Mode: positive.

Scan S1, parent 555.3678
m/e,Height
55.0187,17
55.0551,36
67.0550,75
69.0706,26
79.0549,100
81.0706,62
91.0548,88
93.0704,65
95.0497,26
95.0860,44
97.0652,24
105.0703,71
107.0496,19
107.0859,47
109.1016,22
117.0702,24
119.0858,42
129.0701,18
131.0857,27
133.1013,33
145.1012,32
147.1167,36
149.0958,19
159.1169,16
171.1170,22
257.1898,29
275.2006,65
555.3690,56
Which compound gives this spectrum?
Composition C34H51O6+; not identified further. (p = 0.98). Collision energy 27.5.
Annotated peaks: 555.3690 precursor | 275.2006 C18H27O2+ | 257.1898 C18H25O+ | 171.1170 C13H15+ | 159.1169 C12H15+ | 149.0958 C10H13O+ | 147.1167 C11H15+ | 145.1012 C11H13+ | 133.1013 C10H13+ | 131.0857 C10H11+ | 129.0701 C10H9+ | 119.0858 C9H11+ | 117.0702 C9H9+ | 109.1016 C8H13+ | 107.0859 C8H11+ | 107.0496 C7H7O+ | 105.0703 C8H9+ | 97.0652 C6H9O+ | 95.0860 C7H11+ | 95.0497 C6H7O+ | 93.0704 C7H9+ | 91.0548 C7H7+ | 81.0706 C6H9+ | 79.0549 C6H7+ | 69.0706 C5H9+ | 67.0550 C5H7+ | 55.0551 C4H7+ | 55.0187 C3H3O+

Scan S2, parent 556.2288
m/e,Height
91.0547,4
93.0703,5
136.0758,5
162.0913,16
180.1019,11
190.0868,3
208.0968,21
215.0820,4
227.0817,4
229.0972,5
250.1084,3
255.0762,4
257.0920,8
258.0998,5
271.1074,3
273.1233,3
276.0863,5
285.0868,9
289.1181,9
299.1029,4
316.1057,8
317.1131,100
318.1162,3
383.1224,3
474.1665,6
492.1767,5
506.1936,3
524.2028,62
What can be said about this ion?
Likely formula C28H33N3O9 ([M+H]+, ion C28H34N3O9+). (p = 0.94). Collision energy 27.5.
Annotated peaks: 524.2028 C27H30N3O8+ loss of CH4O | 492.1767 C26H26N3O7+ loss of C2H8O2 | 474.1665 C26H24N3O6+ loss of C2H10O3 | 317.1131 C16H17N2O5+ | 289.1181 C15H17N2O4+ | 285.0868 C15H13N2O4+ | 276.0863 C14H14NO5+ | 257.0920 C14H13N2O3+ | 229.0972 C13H13N2O2+ | 208.0968 C11H14NO3+ | 180.1019 C10H14NO2+ | 162.0913 C10H12NO+ | 136.0758 C8H10NO+ | 93.0703 C7H9+ | 91.0547 C7H7+

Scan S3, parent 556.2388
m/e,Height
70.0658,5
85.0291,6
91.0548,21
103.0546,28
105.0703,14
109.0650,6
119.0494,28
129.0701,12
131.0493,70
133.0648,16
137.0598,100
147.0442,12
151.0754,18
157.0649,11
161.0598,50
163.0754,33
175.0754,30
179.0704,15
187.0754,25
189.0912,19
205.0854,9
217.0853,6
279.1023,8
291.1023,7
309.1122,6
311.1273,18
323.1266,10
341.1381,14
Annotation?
Composition C26H38NO12+; not identified further. (p = 1.00). Collision energy 27.5.
Annotated peaks: 291.1023 C19H15O3+ | 279.1023 C18H15O3+ | 217.0853 C13H13O3+ | 205.0854 C12H13O3+ | 189.0912 C12H13O2+ | 187.0754 C12H11O2+ | 179.0704 C10H11O3+ | 175.0754 C11H11O2+ | 163.0754 C10H11O2+ | 161.0598 C10H9O2+ | 157.0649 C11H9O+ | 151.0754 C9H11O2+ | 147.0442 C9H7O2+ | 137.0598 C8H9O2+ | 133.0648 C9H9O+ | 131.0493 C9H7O+ | 129.0701 C10H9+ | 119.0494 C8H7O+ | 109.0650 C7H9O+ | 105.0703 C8H9+ | 103.0546 C8H7+ | 91.0548 C7H7+ | 85.0291 C4H5O2+

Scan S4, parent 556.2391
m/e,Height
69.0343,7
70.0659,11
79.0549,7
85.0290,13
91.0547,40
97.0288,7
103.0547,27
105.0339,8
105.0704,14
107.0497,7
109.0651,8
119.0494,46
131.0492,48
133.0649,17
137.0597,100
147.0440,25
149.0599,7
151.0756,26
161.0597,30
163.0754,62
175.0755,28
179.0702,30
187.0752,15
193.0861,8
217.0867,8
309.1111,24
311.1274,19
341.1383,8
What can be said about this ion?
Composition C26H38NO12+; not identified further. (p = 1.00). Collision energy 27.5.
Annotated peaks: 217.0867 C13H13O3+ | 193.0861 C11H13O3+ | 187.0752 C12H11O2+ | 179.0702 C10H11O3+ | 175.0755 C11H11O2+ | 163.0754 C10H11O2+ | 161.0597 C10H9O2+ | 151.0756 C9H11O2+ | 149.0599 C9H9O2+ | 147.0440 C9H7O2+ | 137.0597 C8H9O2+ | 133.0649 C9H9O+ | 131.0492 C9H7O+ | 119.0494 C8H7O+ | 109.0651 C7H9O+ | 107.0497 C7H7O+ | 105.0704 C8H9+ | 105.0339 C7H5O+ | 103.0547 C8H7+ | 97.0288 C5H5O2+ | 91.0547 C7H7+ | 85.0290 C4H5O2+ | 79.0549 C6H7+ | 69.0343 C4H5O+

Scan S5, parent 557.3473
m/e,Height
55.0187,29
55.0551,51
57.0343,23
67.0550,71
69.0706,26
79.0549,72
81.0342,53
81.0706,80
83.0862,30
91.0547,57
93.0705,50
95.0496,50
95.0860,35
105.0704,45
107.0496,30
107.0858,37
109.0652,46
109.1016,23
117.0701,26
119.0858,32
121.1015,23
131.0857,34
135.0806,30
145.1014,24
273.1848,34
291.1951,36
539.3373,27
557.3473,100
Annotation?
Composition C33H49O7+; not identified further. (p = 0.93). Collision energy 27.5.
Annotated peaks: 557.3473 precursor | 539.3373 C33H47O6+ loss of H2O | 291.1951 C18H27O3+ | 273.1848 C18H25O2+ | 145.1014 C11H13+ | 135.0806 C9H11O+ | 131.0857 C10H11+ | 121.1015 C9H13+ | 119.0858 C9H11+ | 117.0701 C9H9+ | 109.1016 C8H13+ | 109.0652 C7H9O+ | 107.0858 C8H11+ | 107.0496 C7H7O+ | 105.0704 C8H9+ | 95.0860 C7H11+ | 95.0496 C6H7O+ | 93.0705 C7H9+ | 91.0547 C7H7+ | 83.0862 C6H11+ | 81.0706 C6H9+ | 81.0342 C5H5O+ | 79.0549 C6H7+ | 69.0706 C5H9+ | 67.0550 C5H7+ | 57.0343 C3H5O+ | 55.0551 C4H7+ | 55.0187 C3H3O+

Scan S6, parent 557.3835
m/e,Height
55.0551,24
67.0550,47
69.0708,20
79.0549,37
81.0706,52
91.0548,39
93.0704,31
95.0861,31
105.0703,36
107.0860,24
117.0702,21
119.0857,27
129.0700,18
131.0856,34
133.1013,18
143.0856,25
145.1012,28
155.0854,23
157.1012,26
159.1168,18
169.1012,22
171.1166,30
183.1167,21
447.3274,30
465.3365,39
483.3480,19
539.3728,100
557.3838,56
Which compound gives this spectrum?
Composition C34H53O6+; not identified further. (p = 1.00). Collision energy 27.5.
Annotated peaks: 557.3838 precursor | 539.3728 C34H51O5+ loss of H2O | 483.3480 C31H47O4+ loss of C3H6O2 | 465.3365 C31H45O3+ loss of C3H8O3 | 447.3274 C31H43O2+ | 183.1167 C14H15+ | 171.1166 C13H15+ | 169.1012 C13H13+ | 159.1168 C12H15+ | 157.1012 C12H13+ | 155.0854 C12H11+ | 145.1012 C11H13+ | 143.0856 C11H11+ | 133.1013 C10H13+ | 131.0856 C10H11+ | 129.0700 C10H9+ | 119.0857 C9H11+ | 117.0702 C9H9+ | 107.0860 C8H11+ | 105.0703 C8H9+ | 95.0861 C7H11+ | 93.0704 C7H9+ | 91.0548 C7H7+ | 81.0706 C6H9+ | 79.0549 C6H7+ | 69.0708 C5H9+ | 67.0550 C5H7+ | 55.0551 C4H7+

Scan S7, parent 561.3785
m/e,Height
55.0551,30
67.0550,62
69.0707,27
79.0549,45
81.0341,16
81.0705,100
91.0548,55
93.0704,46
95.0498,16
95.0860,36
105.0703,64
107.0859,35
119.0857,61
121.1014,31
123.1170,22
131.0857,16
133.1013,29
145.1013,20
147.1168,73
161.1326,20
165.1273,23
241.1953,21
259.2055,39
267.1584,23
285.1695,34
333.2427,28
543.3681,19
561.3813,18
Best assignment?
Composition C33H53O7+; not identified further. (p = 0.98). Collision energy 27.5.
Annotated peaks: 561.3813 precursor | 543.3681 C33H51O6+ loss of H2O | 333.2427 C21H33O3+ | 285.1695 C15H25O5+ | 267.1584 C15H23O4+ | 259.2055 C18H27O+ | 241.1953 C18H25+ | 165.1273 C11H17O+ | 161.1326 C12H17+ | 147.1168 C11H15+ | 145.1013 C11H13+ | 133.1013 C10H13+ | 131.0857 C10H11+ | 123.1170 C9H15+ | 121.1014 C9H13+ | 119.0857 C9H11+ | 107.0859 C8H11+ | 105.0703 C8H9+ | 95.0860 C7H11+ | 95.0498 C6H7O+ | 93.0704 C7H9+ | 91.0548 C7H7+ | 81.0705 C6H9+ | 81.0341 C5H5O+ | 79.0549 C6H7+ | 69.0707 C5H9+ | 67.0550 C5H7+ | 55.0551 C4H7+

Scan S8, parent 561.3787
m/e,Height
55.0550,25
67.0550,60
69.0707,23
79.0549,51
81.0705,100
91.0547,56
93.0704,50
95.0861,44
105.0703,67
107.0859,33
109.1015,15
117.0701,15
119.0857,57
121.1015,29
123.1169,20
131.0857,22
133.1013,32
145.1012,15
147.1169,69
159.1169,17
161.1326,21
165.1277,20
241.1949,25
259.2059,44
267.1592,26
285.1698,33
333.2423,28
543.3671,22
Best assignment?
Composition C33H53O7+; not identified further. (p = 0.98). Collision energy 27.5.
Annotated peaks: 543.3671 C33H51O6+ loss of H2O | 333.2423 C21H33O3+ | 285.1698 C15H25O5+ | 267.1592 C15H23O4+ | 259.2059 C18H27O+ | 241.1949 C18H25+ | 165.1277 C11H17O+ | 161.1326 C12H17+ | 159.1169 C12H15+ | 147.1169 C11H15+ | 145.1012 C11H13+ | 133.1013 C10H13+ | 131.0857 C10H11+ | 123.1169 C9H15+ | 121.1015 C9H13+ | 119.0857 C9H11+ | 117.0701 C9H9+ | 109.1015 C8H13+ | 107.0859 C8H11+ | 105.0703 C8H9+ | 95.0861 C7H11+ | 93.0704 C7H9+ | 91.0547 C7H7+ | 81.0705 C6H9+ | 79.0549 C6H7+ | 69.0707 C5H9+ | 67.0550 C5H7+ | 55.0550 C4H7+

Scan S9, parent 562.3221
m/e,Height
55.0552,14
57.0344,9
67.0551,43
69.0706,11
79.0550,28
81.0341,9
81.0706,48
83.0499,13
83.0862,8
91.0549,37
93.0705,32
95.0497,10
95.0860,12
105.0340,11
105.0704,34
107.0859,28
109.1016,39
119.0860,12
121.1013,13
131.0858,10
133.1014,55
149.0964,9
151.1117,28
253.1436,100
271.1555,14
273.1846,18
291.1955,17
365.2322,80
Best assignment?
Likely formula C27H44O11 ([M+NH4]+, ion C27H48NO11+). (p = 0.99). Collision energy 27.5.
Annotated peaks: 365.2322 C21H33O5+ | 291.1955 C18H27O3+ | 273.1846 C18H25O2+ | 253.1436 C14H21O4+ | 151.1117 C10H15O+ | 149.0964 C10H13O+ | 133.1014 C10H13+ | 131.0858 C10H11+ | 121.1013 C9H13+ | 119.0860 C9H11+ | 109.1016 C8H13+ | 107.0859 C8H11+ | 105.0704 C8H9+ | 105.0340 C7H5O+ | 95.0860 C7H11+ | 95.0497 C6H7O+ | 93.0705 C7H9+ | 91.0549 C7H7+ | 83.0862 C6H11+ | 83.0499 C5H7O+ | 81.0706 C6H9+ | 81.0341 C5H5O+ | 79.0550 C6H7+ | 69.0706 C5H9+ | 67.0551 C5H7+ | 57.0344 C3H5O+ | 55.0552 C4H7+

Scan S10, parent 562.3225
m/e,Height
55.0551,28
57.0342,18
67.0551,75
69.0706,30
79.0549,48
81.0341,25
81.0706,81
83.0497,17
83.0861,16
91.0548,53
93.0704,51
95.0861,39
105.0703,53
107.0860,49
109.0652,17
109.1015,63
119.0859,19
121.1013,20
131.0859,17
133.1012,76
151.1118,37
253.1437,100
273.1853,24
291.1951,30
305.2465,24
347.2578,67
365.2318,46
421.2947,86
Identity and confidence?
Likely formula C27H44O11 ([M+NH4]+, ion C27H48NO11+). (p = 0.96). Collision energy 27.5.
Annotated peaks: 421.2947 C25H41O5+ | 365.2318 C21H33O5+ | 347.2578 C22H35O3+ | 291.1951 C18H27O3+ | 273.1853 C18H25O2+ | 253.1437 C14H21O4+ | 151.1118 C10H15O+ | 133.1012 C10H13+ | 131.0859 C10H11+ | 121.1013 C9H13+ | 119.0859 C9H11+ | 109.1015 C8H13+ | 109.0652 C7H9O+ | 107.0860 C8H11+ | 105.0703 C8H9+ | 95.0861 C7H11+ | 93.0704 C7H9+ | 91.0548 C7H7+ | 83.0861 C6H11+ | 83.0497 C5H7O+ | 81.0706 C6H9+ | 81.0341 C5H5O+ | 79.0549 C6H7+ | 69.0706 C5H9+ | 67.0551 C5H7+ | 57.0342 C3H5O+ | 55.0551 C4H7+

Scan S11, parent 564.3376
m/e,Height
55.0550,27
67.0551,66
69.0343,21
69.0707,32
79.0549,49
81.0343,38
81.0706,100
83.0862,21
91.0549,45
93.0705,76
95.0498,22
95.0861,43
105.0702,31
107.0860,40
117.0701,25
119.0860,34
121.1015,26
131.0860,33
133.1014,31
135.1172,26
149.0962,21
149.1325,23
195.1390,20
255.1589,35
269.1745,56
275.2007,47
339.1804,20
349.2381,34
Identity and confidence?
Likely formula C27H46O11 ([M+NH4]+, ion C27H50NO11+). (p = 0.94). Collision energy 27.5.
Annotated peaks: 275.2007 C18H27O2+ | 269.1745 C15H25O4+ | 255.1589 C14H23O4+ | 195.1390 C12H19O2+ | 149.1325 C11H17+ | 149.0962 C10H13O+ | 135.1172 C10H15+ | 133.1014 C10H13+ | 131.0860 C10H11+ | 121.1015 C9H13+ | 119.0860 C9H11+ | 117.0701 C9H9+ | 107.0860 C8H11+ | 105.0702 C8H9+ | 95.0861 C7H11+ | 95.0498 C6H7O+ | 93.0705 C7H9+ | 91.0549 C7H7+ | 83.0862 C6H11+ | 81.0706 C6H9+ | 81.0343 C5H5O+ | 79.0549 C6H7+ | 69.0707 C5H9+ | 69.0343 C4H5O+ | 67.0551 C5H7+ | 55.0550 C4H7+

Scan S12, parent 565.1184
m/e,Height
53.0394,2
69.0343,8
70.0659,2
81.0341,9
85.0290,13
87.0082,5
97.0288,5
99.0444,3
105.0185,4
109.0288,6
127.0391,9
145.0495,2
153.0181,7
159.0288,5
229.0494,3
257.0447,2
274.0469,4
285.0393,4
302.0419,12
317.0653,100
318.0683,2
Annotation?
[M+H]+ of C25H24O15: Isorhamnetin 3-(6''-malonylglucoside), COc1cc(-c2oc3cc(O)cc(O)c3c(=O)c2OC2OC(COC(=O)CC(=O)O)C(O)C(O)C2O)ccc1O, or an isomer much like it. Likely class: Flavonoids. (p = 0.91). Collision energy 27.5.
Annotated peaks: 317.0653 C16H13O7+ | 302.0419 C15H10O7+• | 285.0393 C15H9O6+ | 159.0288 C6H7O5+ | 153.0181 C7H5O4+ | 127.0391 C6H7O3+ | 109.0288 C6H5O2+ | 97.0288 C5H5O2+ | 87.0082 C3H3O3+ | 85.0290 C4H5O2+ | 81.0341 C5H5O+ | 69.0343 C4H5O+
Chance of each structure for C25H24O15 [M+H]+: Isorhamnetin 3-(6''-malonylglucoside), COc1cc(-c2oc3cc(O)cc(O)c3c(=O)c2OC2OC(COC(=O)CC(=O)O)C(O)C(O)C2O)ccc1O: 48% | other: 52%

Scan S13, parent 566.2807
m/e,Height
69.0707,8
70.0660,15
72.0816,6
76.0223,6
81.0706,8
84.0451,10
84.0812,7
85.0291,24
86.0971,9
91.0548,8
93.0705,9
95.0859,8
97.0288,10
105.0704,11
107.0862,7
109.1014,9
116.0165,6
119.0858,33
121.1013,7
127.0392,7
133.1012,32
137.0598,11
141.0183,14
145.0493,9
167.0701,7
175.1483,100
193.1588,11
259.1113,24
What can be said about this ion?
Likely formula C25H40O13 ([M+NH4]+, ion C25H44NO13+). (p = 0.99). Collision energy 27.5.
Annotated peaks: 259.1113 C19H15O+ | 193.1588 C13H21O+ | 175.1483 C13H19+ | 167.0701 C9H11O3+ | 145.0493 C6H9O4+ | 141.0183 C6H5O4+ | 137.0598 C8H9O2+ | 133.1012 C10H13+ | 127.0392 C6H7O3+ | 121.1013 C9H13+ | 119.0858 C9H11+ | 109.1014 C8H13+ | 107.0862 C8H11+ | 105.0704 C8H9+ | 97.0288 C5H5O2+ | 95.0859 C7H11+ | 93.0705 C7H9+ | 91.0548 C7H7+ | 85.0291 C4H5O2+ | 81.0706 C6H9+ | 69.0707 C5H9+

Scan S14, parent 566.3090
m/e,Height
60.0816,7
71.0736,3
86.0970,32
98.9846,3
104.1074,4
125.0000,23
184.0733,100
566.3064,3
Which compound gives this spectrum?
Not annotated. Collision energy 27.5.

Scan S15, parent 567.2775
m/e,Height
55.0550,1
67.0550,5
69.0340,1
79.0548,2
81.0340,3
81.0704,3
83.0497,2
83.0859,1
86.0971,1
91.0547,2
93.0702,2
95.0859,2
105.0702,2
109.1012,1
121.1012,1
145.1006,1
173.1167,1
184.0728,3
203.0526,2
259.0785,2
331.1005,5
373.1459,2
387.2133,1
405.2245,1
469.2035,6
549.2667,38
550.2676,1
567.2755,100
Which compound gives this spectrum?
Likely formula C27H44O11 ([M+Na]+, ion C27H44NaO11+). (p = 0.96). Collision energy 27.5.
Annotated peaks: 567.2755 precursor | 549.2667 C27H42NaO10+ loss of H2O | 469.2035 C21H34NaO10+ loss of C6H10O | 331.1005 C12H20NaO9+ | 259.0785 C9H16NaO7+ | 203.0526 C6H12NaO6+ | 105.0702 C8H9+ | 95.0859 C7H11+ | 93.0702 C7H9+ | 91.0547 C7H7+ | 83.0497 C5H7O+ | 81.0704 C6H9+ | 81.0340 C5H5O+ | 79.0548 C6H7+ | 67.0550 C5H7+

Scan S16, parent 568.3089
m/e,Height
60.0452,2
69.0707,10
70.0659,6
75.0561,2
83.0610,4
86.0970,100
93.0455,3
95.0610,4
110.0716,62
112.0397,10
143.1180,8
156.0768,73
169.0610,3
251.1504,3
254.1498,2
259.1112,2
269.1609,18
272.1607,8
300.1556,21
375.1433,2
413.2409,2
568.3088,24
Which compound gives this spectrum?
Composition C25H42N7O8+; not identified further. Likely class: Polypeptides. (p = 0.98). Collision energy 27.5.
Annotated peaks: 568.3088 precursor | 300.1556 C13H22N3O5+ | 272.1607 C12H22N3O4+ | 269.1609 C12H21N4O3+ | 156.0768 C6H10N3O2+ | 143.1180 C7H15N2O+ | 112.0397 C5H6NO2+ | 110.0716 C5H8N3+ | 86.0970 C5H12N+ | 70.0659 C4H8N+ | 69.0707 C5H9+

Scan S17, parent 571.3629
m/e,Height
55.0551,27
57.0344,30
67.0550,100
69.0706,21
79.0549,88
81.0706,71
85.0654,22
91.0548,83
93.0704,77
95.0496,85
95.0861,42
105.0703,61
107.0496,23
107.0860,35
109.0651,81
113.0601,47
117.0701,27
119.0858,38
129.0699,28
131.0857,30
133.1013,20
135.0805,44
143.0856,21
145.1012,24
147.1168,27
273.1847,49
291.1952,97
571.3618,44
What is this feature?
Composition C34H51O7+; not identified further. (p = 1.00). Collision energy 27.5.
Annotated peaks: 571.3618 precursor | 291.1952 C18H27O3+ | 273.1847 C18H25O2+ | 147.1168 C11H15+ | 145.1012 C11H13+ | 143.0856 C11H11+ | 135.0805 C9H11O+ | 133.1013 C10H13+ | 131.0857 C10H11+ | 129.0699 C10H9+ | 119.0858 C9H11+ | 117.0701 C9H9+ | 113.0601 C6H9O2+ | 109.0651 C7H9O+ | 107.0860 C8H11+ | 107.0496 C7H7O+ | 105.0703 C8H9+ | 95.0861 C7H11+ | 95.0496 C6H7O+ | 93.0704 C7H9+ | 91.0548 C7H7+ | 85.0654 C5H9O+ | 81.0706 C6H9+ | 79.0549 C6H7+ | 69.0706 C5H9+ | 67.0550 C5H7+ | 57.0344 C3H5O+ | 55.0551 C4H7+

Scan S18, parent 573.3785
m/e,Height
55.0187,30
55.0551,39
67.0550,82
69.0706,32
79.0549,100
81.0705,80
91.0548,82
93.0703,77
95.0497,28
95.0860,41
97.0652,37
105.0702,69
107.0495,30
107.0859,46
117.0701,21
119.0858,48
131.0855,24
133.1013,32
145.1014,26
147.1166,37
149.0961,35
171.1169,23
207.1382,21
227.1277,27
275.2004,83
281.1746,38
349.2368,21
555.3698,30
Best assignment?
Composition C34H53O7+; not identified further. (p = 0.95). Collision energy 27.5.
Annotated peaks: 555.3698 C34H51O6+ loss of H2O | 349.2368 C21H33O4+ | 281.1746 C16H25O4+ | 275.2004 C18H27O2+ | 227.1277 C12H19O4+ | 207.1382 C13H19O2+ | 171.1169 C13H15+ | 149.0961 C10H13O+ | 147.1166 C11H15+ | 145.1014 C11H13+ | 133.1013 C10H13+ | 131.0855 C10H11+ | 119.0858 C9H11+ | 117.0701 C9H9+ | 107.0859 C8H11+ | 107.0495 C7H7O+ | 105.0702 C8H9+ | 97.0652 C6H9O+ | 95.0860 C7H11+ | 95.0497 C6H7O+ | 93.0703 C7H9+ | 91.0548 C7H7+ | 81.0705 C6H9+ | 79.0549 C6H7+ | 69.0706 C5H9+ | 67.0550 C5H7+ | 55.0551 C4H7+ | 55.0187 C3H3O+

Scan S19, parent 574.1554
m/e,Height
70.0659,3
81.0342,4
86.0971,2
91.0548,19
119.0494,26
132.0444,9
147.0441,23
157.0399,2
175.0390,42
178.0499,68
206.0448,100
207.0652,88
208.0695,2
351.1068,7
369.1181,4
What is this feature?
Best ion formula, uncertain: C27H28NO13+. (p = 0.51). Collision energy 27.5.
Annotated peaks: 351.1068 C17H19O8+ | 207.0652 C11H11O4+ | 206.0448 C10H8NO4+ | 178.0499 C9H8NO3+ | 175.0390 C10H7O3+ | 147.0441 C9H7O2+ | 132.0444 C8H6NO+ | 119.0494 C8H7O+ | 91.0548 C7H7+

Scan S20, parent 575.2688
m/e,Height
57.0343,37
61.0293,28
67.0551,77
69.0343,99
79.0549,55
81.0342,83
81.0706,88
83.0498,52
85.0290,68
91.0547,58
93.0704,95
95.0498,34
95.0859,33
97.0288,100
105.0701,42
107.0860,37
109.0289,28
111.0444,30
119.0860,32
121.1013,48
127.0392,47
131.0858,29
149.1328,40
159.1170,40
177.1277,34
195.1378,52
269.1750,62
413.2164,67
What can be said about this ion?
Composition C27H43O13+; not identified further. (p = 0.93). Collision energy 27.5.
Annotated peaks: 413.2164 C21H33O8+ | 269.1750 C15H25O4+ | 195.1378 C12H19O2+ | 177.1277 C12H17O+ | 159.1170 C12H15+ | 149.1328 C11H17+ | 131.0858 C10H11+ | 127.0392 C6H7O3+ | 121.1013 C9H13+ | 119.0860 C9H11+ | 111.0444 C6H7O2+ | 109.0289 C6H5O2+ | 107.0860 C8H11+ | 105.0701 C8H9+ | 97.0288 C5H5O2+ | 95.0859 C7H11+ | 95.0498 C6H7O+ | 93.0704 C7H9+ | 91.0547 C7H7+ | 85.0290 C4H5O2+ | 83.0498 C5H7O+ | 81.0706 C6H9+ | 81.0342 C5H5O+ | 79.0549 C6H7+ | 69.0343 C4H5O+ | 67.0551 C5H7+ | 61.0293 C2H5O2+ | 57.0343 C3H5O+

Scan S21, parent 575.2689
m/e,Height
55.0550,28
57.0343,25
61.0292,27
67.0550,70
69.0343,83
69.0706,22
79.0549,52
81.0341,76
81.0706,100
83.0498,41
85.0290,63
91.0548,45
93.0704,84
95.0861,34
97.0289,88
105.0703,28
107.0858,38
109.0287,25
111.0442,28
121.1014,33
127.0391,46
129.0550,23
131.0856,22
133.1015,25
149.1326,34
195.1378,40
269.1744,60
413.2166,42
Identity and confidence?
Composition C27H43O13+; not identified further. (p = 0.93). Collision energy 27.5.
Annotated peaks: 413.2166 C21H33O8+ | 269.1744 C15H25O4+ | 195.1378 C12H19O2+ | 149.1326 C11H17+ | 133.1015 C10H13+ | 131.0856 C10H11+ | 129.0550 C6H9O3+ | 127.0391 C6H7O3+ | 121.1014 C9H13+ | 111.0442 C6H7O2+ | 109.0287 C6H5O2+ | 107.0858 C8H11+ | 105.0703 C8H9+ | 97.0289 C5H5O2+ | 95.0861 C7H11+ | 93.0704 C7H9+ | 91.0548 C7H7+ | 85.0290 C4H5O2+ | 83.0498 C5H7O+ | 81.0706 C6H9+ | 81.0341 C5H5O+ | 79.0549 C6H7+ | 69.0706 C5H9+ | 69.0343 C4H5O+ | 67.0550 C5H7+ | 61.0292 C2H5O2+ | 57.0343 C3H5O+ | 55.0550 C4H7+

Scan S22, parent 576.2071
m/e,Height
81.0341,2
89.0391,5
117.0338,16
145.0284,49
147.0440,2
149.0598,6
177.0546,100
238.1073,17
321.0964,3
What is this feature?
Formula only (level 4): ion C28H34NO12+; adduct uncertain. Collision energy 27.5.
Annotated peaks: 238.1073 C12H16NO4+ | 177.0546 C10H9O3+ | 149.0598 C9H9O2+ | 145.0284 C9H5O2+ | 117.0338 C8H5O+ | 89.0391 C7H5+

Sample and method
Study organism: Albizia julibrissin
Acquired on: Q Exactive
Study: Reference metabolome of Albizia julibrissin, several tissues, redundant spectra removed
